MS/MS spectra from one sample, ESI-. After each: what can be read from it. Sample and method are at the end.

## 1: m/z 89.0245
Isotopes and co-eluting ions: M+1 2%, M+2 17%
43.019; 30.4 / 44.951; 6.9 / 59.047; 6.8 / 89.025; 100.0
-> Composition C3H5O3-; not identified further. Confidence 1.00. It comes off at 789 s. Collision energy 77.
Peak formulas, by exact mass: 89.025 precursor; 43.019 C2H3O-

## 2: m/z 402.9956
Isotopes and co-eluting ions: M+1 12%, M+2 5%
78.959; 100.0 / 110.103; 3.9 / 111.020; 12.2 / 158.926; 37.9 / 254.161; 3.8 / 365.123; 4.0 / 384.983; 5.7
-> [M-H]- of C9H14N2O12P2: Uridine 5'-diphosphate, O=c1ccn(C2OC(COP(=O)(O)OP(=O)(O)O)C(O)C2O)c(=O)[nH]1, or an isomer much like it. Likely class: Pyrimidine nucleotides. Confidence 0.94. It comes off at 790 s. Collision energy 77.
Peak formulas, by exact mass: 384.983 C9H11N2O11P2-; 111.020 C4H3N2O2-; 78.959 O3P-
Possible structures for C9H14N2O12P2 [M-H]- (probability): 39% Uridine 5'-diphosphate, O=c1ccn(C2OC(COP(=O)(O)OP(=O)(O)O)C(O)C2O)c(=O)[nH]1; 61% something else

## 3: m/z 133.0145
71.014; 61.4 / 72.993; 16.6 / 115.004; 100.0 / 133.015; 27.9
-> Composition C4H5O5-; not identified further. Likely class: Hydroxy acids and derivatives. Confidence 1.00. It comes off at 791 s. Collision energy 77.
Peak formulas, by exact mass: 133.015 precursor; 115.004 C4H3O4-; 72.993 C2HO3-; 71.014 C3H3O2-

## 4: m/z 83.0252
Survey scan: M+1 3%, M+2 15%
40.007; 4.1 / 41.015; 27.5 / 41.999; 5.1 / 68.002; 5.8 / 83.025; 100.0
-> Ion C3H3N2O-, likely [M-H]- of C3H4N2O; structure open. Confidence 0.98. It comes off at 790 s. Collision energy 77.
Peak formulas, by exact mass: 83.025 precursor; 68.002 C2N2O-•; 41.999 CNO-
Possible structures for C3H4N2O [M-H]- (probability): 43% N-cyanoacetamide, CC(=O)NC#N; 57% something else

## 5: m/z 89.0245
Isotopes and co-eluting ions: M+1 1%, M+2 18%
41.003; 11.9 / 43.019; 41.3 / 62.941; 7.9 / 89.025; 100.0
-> Composition C3H5O3-; not identified further. Confidence 1.00. It comes off at 793 s. Collision energy 77.
Peak formulas, by exact mass: 89.025 precursor; 43.019 C2H3O-; 41.003 C2HO-

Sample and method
Organism or sample type: Escherichia coli
Acquired on: Thermo Orbitrap Exploris 240
Material: bacterial cell pellet
Dose: 4x MIC
Strain: clinical isolate
Time: 2 h
Project: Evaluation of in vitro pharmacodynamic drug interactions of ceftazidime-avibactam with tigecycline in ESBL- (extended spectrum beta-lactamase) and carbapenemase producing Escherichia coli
